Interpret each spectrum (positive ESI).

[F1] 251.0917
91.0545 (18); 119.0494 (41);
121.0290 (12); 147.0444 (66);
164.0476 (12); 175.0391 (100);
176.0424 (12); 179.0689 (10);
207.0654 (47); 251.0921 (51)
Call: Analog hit: Sinapic acid | COc1cc(C=CC(=O)O)cc(OC)c1O | [M+H]+ | delta +26.0157 | +C2H2. Likely C13H14O5, observed as [M+H]+. The scaffold is a hypothesis. It comes off at 171 s.
Assigned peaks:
251.0921 precursor
207.0654 C11H11O4+ loss of C2H4O
175.0391 C10H7O3+ loss of C3H8O2
164.0476 C9H8O3+•
147.0444 C9H7O2+ loss of C4H8O3
121.0290 C7H5O2+ loss of C6H10O3
119.0494 C8H7O+ loss of C5H8O4

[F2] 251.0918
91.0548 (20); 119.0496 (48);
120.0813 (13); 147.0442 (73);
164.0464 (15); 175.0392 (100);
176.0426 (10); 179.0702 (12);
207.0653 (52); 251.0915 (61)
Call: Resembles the [M+H]+ spectrum of Sinapic acid (COc1cc(C=CC(=O)O)cc(OC)c1O, m/z 225.0757); the precursor differs by +C2H2. So [M+H]+ of C13H14O5. Most simply C2H2 more (two carbons and a double bond), position undetermined. The link is tentative. It comes off at 172 s.
Assigned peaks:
251.0915 precursor
207.0653 C11H11O4+ loss of C2H4O
179.0702 C10H11O3+ loss of C3H4O2
175.0392 C10H7O3+ loss of C3H8O2
164.0464 C9H8O3+•
147.0442 C9H7O2+ loss of C4H8O3
119.0496 C8H7O+ loss of C5H8O4

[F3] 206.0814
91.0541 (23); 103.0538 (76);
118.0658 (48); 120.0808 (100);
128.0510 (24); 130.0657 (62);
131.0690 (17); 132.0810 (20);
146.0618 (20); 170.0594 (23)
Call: The ion is C11H12NO3+. It comes off at 174 s.
Assigned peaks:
132.0810 C9H10N+ loss of C2H2O3
130.0657 C9H8N+ loss of C2H4O3
120.0808 C8H10N+ loss of C3H2O3
118.0658 C8H8N+ loss of C3H4O3
103.0538 C8H7+ loss of C3H5NO3
91.0541 C7H7+ loss of C4H5NO3
Candidates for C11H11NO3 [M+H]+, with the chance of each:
Indolelactic acid, O=C(O)C(O)Cc1c[nH]c2ccccc12: 0.28
none of these: 0.72

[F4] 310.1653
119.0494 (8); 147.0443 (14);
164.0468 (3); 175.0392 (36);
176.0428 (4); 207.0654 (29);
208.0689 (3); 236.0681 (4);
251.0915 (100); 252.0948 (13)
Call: [M]+ of Sinapine (C16H24NO5); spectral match. COc1cc(C=CC(=O)OCC[N+](C)(C)C)cc(OC)c1O. Compound class: Phenylpropanoids and polyketides > Cinnamic acids and derivatives. It comes off at 175 s.
Assigned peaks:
251.0915 C13H15O5+ (piece *CCOC(=O)C=Cc1cc(OC)c(O)c(OC)c1)
207.0654 C11H11O4+ (piece *C(=O)C=Cc1cc(OC)c(O)c(OC)c1)
147.0443 C9H7O2+ coumaroyl acylium
119.0494 C8H7O+ loss of C8H17NO4

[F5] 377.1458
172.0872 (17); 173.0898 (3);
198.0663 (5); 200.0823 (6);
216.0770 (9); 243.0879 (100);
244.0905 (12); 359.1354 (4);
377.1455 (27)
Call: C17H20N4O6, seen as [M+H]+. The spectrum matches Riboflavin, Cc1cc2nc3c(O)nc(=O)nc-3n(CC(O)C(O)C(O)CO)c2cc1C (MSI level 2). Class: Pteridines and derivatives. It comes off at 176 s.
Assigned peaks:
377.1455 precursor
359.1354 C17H19N4O5+ loss of H2O
200.0823 C11H10N3O+ loss of C6H11NO5
198.0663 C11H8N3O+ loss of C6H13NO5
172.0872 C10H10N3+

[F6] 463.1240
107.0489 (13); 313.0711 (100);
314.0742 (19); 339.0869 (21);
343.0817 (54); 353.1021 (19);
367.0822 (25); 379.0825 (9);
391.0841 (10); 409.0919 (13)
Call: The ion is C22H23O11+. Likely class: Flavonoids. It comes off at 194 s.
Assigned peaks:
409.0919 C22H17O8+ loss of 3 H2O
379.0825 C21H15O7+ loss of CH8O4
367.0822 C20H15O7+ loss of C2H8O4
353.1021 C20H17O6+ loss of C2H6O5
343.0817 C18H15O7+ loss of C4H8O4
339.0869 C19H15O6+ loss of C3H8O5
313.0711 C17H13O6+ loss of C5H10O5
107.0489 C7H7O+

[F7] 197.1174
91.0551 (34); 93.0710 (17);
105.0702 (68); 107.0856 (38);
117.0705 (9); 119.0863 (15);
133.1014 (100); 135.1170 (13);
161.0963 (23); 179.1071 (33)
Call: Level 2: Loliolide | C11H16O3 | [M+H]+ | CC1(C)CC(O)CC2(C)OC(=O)C=C12. Belongs to Organoheterocyclic compounds > Benzofurans. It comes off at 198 s.
Assigned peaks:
179.1071 C11H15O2+ loss of H2O
161.0963 C11H13O+ loss of 2 H2O
135.1170 C10H15+ loss of CH2O3
133.1014 C10H13+ loss of CH2O2 + H2O
119.0863 C9H11+ loss of C2H6O3
117.0705 C9H9+ loss of C2H8O3
107.0856 C8H11+ loss of C3H6O3
105.0702 C8H9+ loss of C3H8O3
93.0710 C7H9+ loss of C4H8O3
91.0551 C7H7+ loss of C4H10O3

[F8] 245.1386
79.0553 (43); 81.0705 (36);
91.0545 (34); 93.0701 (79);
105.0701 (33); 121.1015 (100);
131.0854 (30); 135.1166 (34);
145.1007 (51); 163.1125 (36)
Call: Ion C12H21O5+, likely [M+H]+ of C12H20O5; structure open. It comes off at 222 s.
Assigned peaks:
163.1125 C11H15O+ loss of CH6O4
145.1007 C11H13+ loss of CH8O5
135.1166 C10H15+ loss of C2H6O5
131.0854 C10H11+ loss of C2H10O5
121.1015 C9H13+ loss of C3H8O5
105.0701 C8H9+ loss of C4H12O5
93.0701 C7H9+ loss of C5H12O5
91.0545 C7H7+ loss of C5H14O5
81.0705 C6H9+ loss of C6H12O5
79.0553 C6H7+ loss of C6H14O5

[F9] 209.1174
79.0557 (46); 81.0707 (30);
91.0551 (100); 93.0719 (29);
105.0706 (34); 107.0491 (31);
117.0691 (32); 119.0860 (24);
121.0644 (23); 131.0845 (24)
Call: The ion is C12H17O3+. It comes off at 223 s.
Assigned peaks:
121.0644 C8H9O+ loss of C4H8O2
119.0860 C9H11+ loss of C3H6O3
107.0491 C7H7O+ loss of C5H10O2
105.0706 C8H9+ loss of C4H8O3
91.0551 C7H7+ loss of C5H10O3
81.0707 C6H9+ loss of C6H8O3

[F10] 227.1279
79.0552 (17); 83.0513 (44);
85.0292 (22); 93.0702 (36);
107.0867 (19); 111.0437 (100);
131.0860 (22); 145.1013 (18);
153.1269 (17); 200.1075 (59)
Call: Ion C12H19O4+, likely [M+H]+ of C12H18O4; structure open. It comes off at 232 s.
Assigned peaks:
153.1269 C10H17O+ loss of C2H2O3
145.1013 C11H13+ loss of CH6O4
131.0860 C10H11+ loss of C2H8O4
111.0437 C6H7O2+ loss of C6H12O2
107.0867 C8H11+ loss of C4H8O4
93.0702 C7H9+ loss of C5H10O4
85.0292 C4H5O2+ loss of C8H14O2
79.0552 C6H7+ loss of C6H12O4

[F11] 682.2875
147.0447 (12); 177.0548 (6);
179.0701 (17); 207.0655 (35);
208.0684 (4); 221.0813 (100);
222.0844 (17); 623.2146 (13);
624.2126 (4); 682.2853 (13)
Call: Unassigned. It comes off at 250 s.

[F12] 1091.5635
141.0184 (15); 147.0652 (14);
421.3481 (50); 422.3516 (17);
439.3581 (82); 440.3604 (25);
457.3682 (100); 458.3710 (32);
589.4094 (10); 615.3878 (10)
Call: Ion C53H87O23+, likely [M+H]+ of C53H86O23; structure open. It comes off at 252 s.
Assigned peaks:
457.3682 C30H49O3+
439.3581 C30H47O2+
421.3481 C30H45O+
147.0652 C6H11O4+
141.0184 C6H5O4+
Candidates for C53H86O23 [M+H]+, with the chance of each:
Kudzusaponin SA3, CC1OC(OC2C(OC3C(OC4CCC5(C)C(CCC6(C)C5CC=C5C7CC(C)(C)C(O)C(OC8OCC(O)C(O)C8O)C7(C)CCC56C)C4(C)CO)OC(C(=O)O)C(O)C3O)OC(CO)C(O)C2O)C(O)C(O)C1O: 0.16
none of these: 0.84

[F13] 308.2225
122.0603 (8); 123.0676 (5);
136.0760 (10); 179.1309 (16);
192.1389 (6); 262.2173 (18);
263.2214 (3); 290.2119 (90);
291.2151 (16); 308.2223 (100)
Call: Ion C18H30NO3+, likely [M+H]+ of C18H29NO3; structure open. Likely class: Pyridines and derivatives. It comes off at 258 s.
Assigned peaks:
308.2223 precursor
290.2119 C18H28NO2+ loss of H2O
262.2173 C17H28NO+ loss of CH2O2
192.1389 C12H18NO+ loss of C6H12O2
179.1309 C11H17NO+•
136.0760 C8H10NO+ loss of C10H20O2
122.0603 C7H8NO+ loss of C11H22O2

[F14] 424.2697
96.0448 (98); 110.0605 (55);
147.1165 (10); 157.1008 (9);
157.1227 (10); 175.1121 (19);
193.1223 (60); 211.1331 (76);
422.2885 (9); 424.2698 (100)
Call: Formula C23H37NO6 ([M+H]+), rings plus double bonds: 6. No structure assigned. It comes off at 270 s.
Assigned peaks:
424.2698 precursor
211.1331 C12H19O3+
193.1223 C12H17O2+
175.1121 C12H15O+
157.1227 C9H17O2+
157.1008 C12H13+
147.1165 C11H15+
110.0605 C6H8NO+
96.0448 C5H6NO+

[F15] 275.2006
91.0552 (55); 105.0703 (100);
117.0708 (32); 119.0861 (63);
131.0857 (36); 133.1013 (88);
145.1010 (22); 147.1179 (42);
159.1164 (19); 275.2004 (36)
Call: The ion is C18H27O2+. Likely class: Fatty Acyls. Possibly formed in the source. It comes off at 271 s.
Assigned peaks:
275.2004 precursor
159.1164 C12H15+ loss of C6H12O2
147.1179 C11H15+ loss of C7H12O2
145.1010 C11H13+ loss of C7H14O2
133.1013 C10H13+ loss of C8H14O2
131.0857 C10H11+ loss of C8H16O2
119.0861 C9H11+ loss of C9H16O2
117.0708 C9H9+ loss of C9H18O2
105.0703 C8H9+ loss of C10H18O2
91.0552 C7H7+ loss of C11H20O2

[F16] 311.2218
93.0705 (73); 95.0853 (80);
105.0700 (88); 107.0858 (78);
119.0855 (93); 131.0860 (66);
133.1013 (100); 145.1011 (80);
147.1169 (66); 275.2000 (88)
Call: The ion is C18H31O4+. Likely class: Fatty Acyls. It comes off at 272 s.
Assigned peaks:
147.1169 C11H15+ loss of C7H16O4
145.1011 C11H13+ loss of C7H18O4
133.1013 C10H13+ loss of C8H18O4
131.0860 C10H11+ loss of C8H20O4
119.0855 C9H11+ loss of C9H20O4
107.0858 C8H11+
105.0700 C8H9+
95.0853 C7H11+
93.0705 C7H9+

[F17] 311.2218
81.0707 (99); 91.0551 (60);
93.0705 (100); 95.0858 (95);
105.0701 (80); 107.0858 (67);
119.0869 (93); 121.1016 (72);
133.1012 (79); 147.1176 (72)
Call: The ion is C18H31O4+. It comes off at 282 s.
Assigned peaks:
147.1176 C11H15+ loss of C7H16O4
133.1012 C10H13+ loss of C8H18O4
121.1016 C9H13+ loss of C9H18O4
107.0858 C8H11+
105.0701 C8H9+
95.0858 C7H11+
93.0705 C7H9+
91.0551 C7H7+
81.0707 C6H9+
Candidates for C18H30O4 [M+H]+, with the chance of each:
Sterebin A, CC(=O)C=CC1C(C)(O)C(O)C(O)C2C(C)(C)CCCC21C: 0.10
none of these: 0.90

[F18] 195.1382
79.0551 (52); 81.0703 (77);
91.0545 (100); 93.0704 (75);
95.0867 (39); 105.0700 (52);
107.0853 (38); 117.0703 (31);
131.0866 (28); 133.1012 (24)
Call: The ion is C12H19O2+. It comes off at 283 s.
Assigned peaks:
133.1012 C10H13+ loss of C2H6O2
131.0866 C10H11+ loss of C2H8O2
117.0703 C9H9+ loss of C3H10O2
107.0853 C8H11+ loss of C4H8O2
105.0700 C8H9+ loss of C4H10O2
95.0867 C7H11+ loss of C5H8O2
93.0704 C7H9+ loss of C5H10O2
91.0545 C7H7+ loss of C5H12O2
81.0703 C6H9+ loss of C6H10O2
79.0551 C6H7+ loss of C6H12O2

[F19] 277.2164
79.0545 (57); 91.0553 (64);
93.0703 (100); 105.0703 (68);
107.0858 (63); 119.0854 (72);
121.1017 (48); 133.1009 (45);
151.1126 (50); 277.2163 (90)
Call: The ion is C18H29O2+. Possibly formed in the source. It comes off at 283 s.
Assigned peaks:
277.2163 precursor
151.1126 C10H15O+ loss of C8H14O
133.1009 C10H13+ loss of C8H16O2
121.1017 C9H13+ loss of C9H16O2
119.0854 C9H11+ loss of C9H18O2
107.0858 C8H11+ loss of C10H18O2
105.0703 C8H9+ loss of C10H20O2
93.0703 C7H9+ loss of C11H20O2
91.0553 C7H7+ loss of C11H22O2
79.0545 C6H7+ loss of C12H22O2

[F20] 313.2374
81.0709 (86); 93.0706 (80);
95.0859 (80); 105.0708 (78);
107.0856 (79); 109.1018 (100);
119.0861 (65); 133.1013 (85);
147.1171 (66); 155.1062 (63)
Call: The ion is C18H33O4+. It comes off at 283 s.
Assigned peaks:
155.1062 C9H15O2+ loss of C9H18O2
147.1171 C11H15+ loss of C7H18O4
133.1013 C10H13+ loss of C8H20O4
119.0861 C9H11+ loss of C9H22O4
109.1018 C8H13+
107.0856 C8H11+
105.0708 C8H9+
95.0859 C7H11+
93.0706 C7H9+
81.0709 C6H9+

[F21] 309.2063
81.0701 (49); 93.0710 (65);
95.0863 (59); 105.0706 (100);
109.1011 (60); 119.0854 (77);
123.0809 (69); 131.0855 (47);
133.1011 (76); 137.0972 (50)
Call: The ion is C18H29O4+. It comes off at 286 s.
Assigned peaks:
137.0972 C9H13O+ loss of C9H16O3
133.1011 C10H13+ loss of C8H16O4
131.0855 C10H11+ loss of C8H18O4
123.0809 C8H11O+ loss of C10H18O3
119.0854 C9H11+ loss of C9H18O4
109.1011 C8H13+
105.0706 C8H9+
95.0863 C7H11+
93.0710 C7H9+
81.0701 C6H9+

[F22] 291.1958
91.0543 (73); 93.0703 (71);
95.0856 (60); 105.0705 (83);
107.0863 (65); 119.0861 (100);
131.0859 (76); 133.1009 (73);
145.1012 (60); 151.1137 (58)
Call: The ion is C18H27O3+. It comes off at 286 s.
Assigned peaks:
145.1012 C11H13+ loss of C7H14O3
133.1009 C10H13+ loss of C8H14O3
131.0859 C10H11+ loss of C8H16O3
119.0861 C9H11+ loss of C9H16O3
107.0863 C8H11+ loss of C10H16O3
105.0705 C8H9+ loss of C10H18O3
95.0856 C7H11+ loss of C11H16O3
93.0703 C7H9+ loss of C11H18O3
91.0543 C7H7+

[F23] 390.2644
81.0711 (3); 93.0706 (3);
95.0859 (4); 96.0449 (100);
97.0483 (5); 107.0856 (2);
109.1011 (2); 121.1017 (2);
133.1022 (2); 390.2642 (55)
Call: The ion is C23H36NO4+. It comes off at 287 s.
Assigned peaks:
390.2642 precursor
96.0449 C5H6NO+
95.0859 C7H11+

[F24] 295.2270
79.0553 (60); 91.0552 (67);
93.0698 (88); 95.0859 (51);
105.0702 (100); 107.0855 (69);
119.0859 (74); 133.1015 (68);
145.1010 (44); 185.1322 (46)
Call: The ion is C18H31O3+. It comes off at 288 s.
Assigned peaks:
145.1010 C11H13+ loss of C7H18O3
133.1015 C10H13+ loss of C8H18O3
119.0859 C9H11+ loss of C9H20O3
107.0855 C8H11+ loss of C10H20O3
105.0702 C8H9+ loss of C10H22O3
95.0859 C7H11+
93.0698 C7H9+
91.0552 C7H7+
79.0553 C6H7+

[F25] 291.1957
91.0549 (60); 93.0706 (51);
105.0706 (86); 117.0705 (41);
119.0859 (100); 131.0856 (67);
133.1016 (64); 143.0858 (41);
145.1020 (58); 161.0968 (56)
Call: The ion is C18H27O3+. It comes off at 288 s.
Assigned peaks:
161.0968 C11H13O+ loss of C7H14O2
145.1020 C11H13+ loss of C7H14O3
143.0858 C11H11+ loss of C7H16O3
133.1016 C10H13+ loss of C8H14O3
131.0856 C10H11+ loss of C8H16O3
119.0859 C9H11+ loss of C9H16O3
117.0705 C9H9+ loss of C9H18O3
105.0706 C8H9+ loss of C10H18O3
93.0706 C7H9+ loss of C11H18O3
91.0549 C7H7+

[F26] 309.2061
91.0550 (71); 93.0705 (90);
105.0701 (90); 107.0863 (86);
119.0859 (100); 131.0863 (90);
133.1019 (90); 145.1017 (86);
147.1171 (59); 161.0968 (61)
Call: The ion is C18H29O4+. It comes off at 294 s.
Assigned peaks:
161.0968 C11H13O+ loss of C7H16O3
147.1171 C11H15+ loss of C7H14O4
145.1017 C11H13+ loss of C7H16O4
133.1019 C10H13+ loss of C8H16O4
131.0863 C10H11+ loss of C8H18O4
119.0859 C9H11+ loss of C9H18O4
107.0863 C8H11+
105.0701 C8H9+
93.0705 C7H9+
91.0550 C7H7+

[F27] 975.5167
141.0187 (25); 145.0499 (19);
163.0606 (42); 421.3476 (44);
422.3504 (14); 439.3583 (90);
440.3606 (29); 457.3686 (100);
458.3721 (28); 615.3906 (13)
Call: Ion C48H79O20+, likely [M+H]+ of C48H78O20; structure open. It comes off at 296 s.
Assigned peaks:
615.3906 C36H55O8+
457.3686 C30H49O3+
439.3583 C30H47O2+
421.3476 C30H45O+
163.0606 C6H11O5+
145.0499 C6H9O4+
141.0187 C6H5O4+

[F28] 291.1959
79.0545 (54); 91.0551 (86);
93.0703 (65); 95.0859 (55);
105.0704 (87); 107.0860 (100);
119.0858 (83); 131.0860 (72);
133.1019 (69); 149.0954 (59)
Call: The ion is C18H27O3+. It comes off at 296 s.
Assigned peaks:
133.1019 C10H13+ loss of C8H14O3
131.0860 C10H11+ loss of C8H16O3
119.0858 C9H11+ loss of C9H16O3
107.0860 C8H11+ loss of C10H16O3
105.0704 C8H9+ loss of C10H18O3
95.0859 C7H11+ loss of C11H16O3
93.0703 C7H9+ loss of C11H18O3
91.0551 C7H7+
79.0545 C6H7+
Candidates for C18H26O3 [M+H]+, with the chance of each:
CCC=CC=C1C(=O)C=CC1CCCCCCCC(=O)O: 0.22
none of these: 0.78

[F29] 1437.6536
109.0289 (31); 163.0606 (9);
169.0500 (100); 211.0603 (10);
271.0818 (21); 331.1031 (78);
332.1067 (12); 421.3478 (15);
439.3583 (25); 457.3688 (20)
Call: Level 3: C67H104O33 | [M+H]+ | soyasaponin Ab or isomer | C12(C)CCC3(C)C(CC(C)(C)C(O)C3OC3OCC(O)C(OC4OC(COC(C)=O)C(OC(C)=O)C(OC(C)=O)C4OC(C)=O)C3O)C1=CCC1C3(C)CCC(OC4OC(C(=O)O)C(O)C(O)C4OC4OC(CO)C(O)C(O)C4OC4OC(CO)C(O)C(O)C4O)C(C)(CO)C3CCC12C. Class: Lipids and lipid-like molecules / Prenol lipids. It comes off at 297 s.

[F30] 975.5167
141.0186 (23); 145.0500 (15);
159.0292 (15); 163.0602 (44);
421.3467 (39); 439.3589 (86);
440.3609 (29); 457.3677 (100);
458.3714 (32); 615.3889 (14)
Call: Ion C48H79O20+, likely [M+H]+ of C48H78O20; structure open. It comes off at 297 s.
Assigned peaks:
457.3677 C30H49O3+
439.3589 C30H47O2+
421.3467 C30H45O+
163.0602 C6H11O5+
159.0292 C6H7O5+
145.0500 C6H9O4+
141.0186 C6H5O4+

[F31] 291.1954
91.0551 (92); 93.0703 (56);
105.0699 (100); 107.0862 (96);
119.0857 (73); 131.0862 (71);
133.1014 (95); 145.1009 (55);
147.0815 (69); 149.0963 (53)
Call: The ion is C18H27O3+. It comes off at 297 s.
Assigned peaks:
149.0963 C10H13O+ loss of C8H14O2
147.0815 C10H11O+ loss of C8H16O2
145.1009 C11H13+ loss of C7H14O3
133.1014 C10H13+ loss of C8H14O3
131.0862 C10H11+ loss of C8H16O3
119.0857 C9H11+ loss of C9H16O3
107.0862 C8H11+ loss of C10H16O3
105.0699 C8H9+ loss of C10H18O3
93.0703 C7H9+ loss of C11H18O3
91.0551 C7H7+

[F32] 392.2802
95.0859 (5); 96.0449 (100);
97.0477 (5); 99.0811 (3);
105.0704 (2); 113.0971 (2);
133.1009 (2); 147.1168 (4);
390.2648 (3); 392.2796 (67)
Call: Ion formula probably C23H38NO4+. It comes off at 298 s.
Assigned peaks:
392.2796 precursor
147.1168 C11H15+
96.0449 C5H6NO+
95.0859 C7H11+

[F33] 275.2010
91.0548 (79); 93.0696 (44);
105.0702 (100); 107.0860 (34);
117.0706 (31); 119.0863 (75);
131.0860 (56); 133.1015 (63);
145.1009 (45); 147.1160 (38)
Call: The ion is C18H27O2+. Likely class: Fatty Acyls. It comes off at 305 s.
Assigned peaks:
145.1009 C11H13+ loss of C7H14O2
133.1015 C10H13+ loss of C8H14O2
131.0860 C10H11+ loss of C8H16O2
119.0863 C9H11+ loss of C9H16O2
117.0706 C9H9+ loss of C9H18O2
107.0860 C8H11+ loss of C10H16O2
105.0702 C8H9+ loss of C10H18O2
93.0696 C7H9+ loss of C11H18O2
91.0548 C7H7+ loss of C11H20O2

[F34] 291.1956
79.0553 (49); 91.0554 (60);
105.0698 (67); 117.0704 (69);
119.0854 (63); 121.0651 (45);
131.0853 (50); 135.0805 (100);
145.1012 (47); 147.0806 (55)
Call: The ion is C18H27O3+. It comes off at 308 s.
Assigned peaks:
147.0806 C10H11O+ loss of C8H16O2
145.1012 C11H13+ loss of C7H14O3
135.0805 C9H11O+ loss of C9H16O2
131.0853 C10H11+ loss of C8H16O3
121.0651 C8H9O+ loss of C10H18O2
119.0854 C9H11+ loss of C9H16O3
117.0704 C9H9+ loss of C9H18O3
105.0698 C8H9+ loss of C10H18O3
91.0554 C7H7+
79.0553 C6H7+

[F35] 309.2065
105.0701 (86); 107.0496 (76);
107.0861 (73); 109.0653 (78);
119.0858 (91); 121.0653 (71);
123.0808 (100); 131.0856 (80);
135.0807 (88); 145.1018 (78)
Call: The ion is C18H29O4+. It comes off at 309 s.
Assigned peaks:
145.1018 C11H13+ loss of C7H16O4
135.0807 C9H11O+ loss of C9H18O3
131.0856 C10H11+ loss of C8H18O4
123.0808 C8H11O+ loss of C10H18O3
121.0653 C8H9O+ loss of C10H20O3
119.0858 C9H11+ loss of C9H18O4
109.0653 C7H9O+
107.0861 C8H11+
107.0496 C7H7O+
105.0701 C8H9+

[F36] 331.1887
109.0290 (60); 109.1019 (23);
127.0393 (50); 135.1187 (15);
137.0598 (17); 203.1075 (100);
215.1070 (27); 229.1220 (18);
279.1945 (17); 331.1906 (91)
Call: The ion is C18H28NaO4+. Another ion of the same compound would help confirm this. It comes off at 309 s.
Assigned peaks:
331.1906 precursor
229.1220 C15H17O2+ loss of C3H11NaO2
203.1075 C13H15O2+ loss of C5H13NaO2
137.0598 C8H9O2+ loss of C10H19NaO2
127.0393 C6H7O3+
109.1019 C8H13+
109.0290 C6H5O2+

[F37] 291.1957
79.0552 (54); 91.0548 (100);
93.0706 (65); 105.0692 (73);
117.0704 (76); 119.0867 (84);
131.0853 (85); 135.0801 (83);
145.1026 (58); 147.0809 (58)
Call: The ion is C18H27O3+. It comes off at 310 s.
Assigned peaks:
147.0809 C10H11O+ loss of C8H16O2
135.0801 C9H11O+ loss of C9H16O2
131.0853 C10H11+ loss of C8H16O3
119.0867 C9H11+ loss of C9H16O3
117.0704 C9H9+ loss of C9H18O3
105.0692 C8H9+ loss of C10H18O3
93.0706 C7H9+ loss of C11H18O3
91.0548 C7H7+
79.0552 C6H7+
Candidates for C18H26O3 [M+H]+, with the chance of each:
CCC=CC=C1C(=O)C=CC1CCCCCCCC(=O)O: 0.22
none of these: 0.78

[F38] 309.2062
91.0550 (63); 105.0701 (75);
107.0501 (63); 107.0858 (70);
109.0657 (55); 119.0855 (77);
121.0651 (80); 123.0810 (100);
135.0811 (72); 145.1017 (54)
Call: The ion is C18H29O4+. It comes off at 310 s.
Assigned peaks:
145.1017 C11H13+ loss of C7H16O4
135.0811 C9H11O+ loss of C9H18O3
123.0810 C8H11O+ loss of C10H18O3
121.0651 C8H9O+ loss of C10H20O3
119.0855 C9H11+ loss of C9H18O4
109.0657 C7H9O+
107.0858 C8H11+
107.0501 C7H7O+
105.0701 C8H9+
91.0550 C7H7+

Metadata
Species named by the depositors: Rhinoceros
MS platform: maXis
Preparation in this study: Serum extracted with methanol; C18 reversed-phase UHPLC on Bruker maXis Q-TOF, positive mode LC-MS/MS.
Project: SD Zoo - Rhino serum - 2020
Keywords: Rhino, serum metabolome
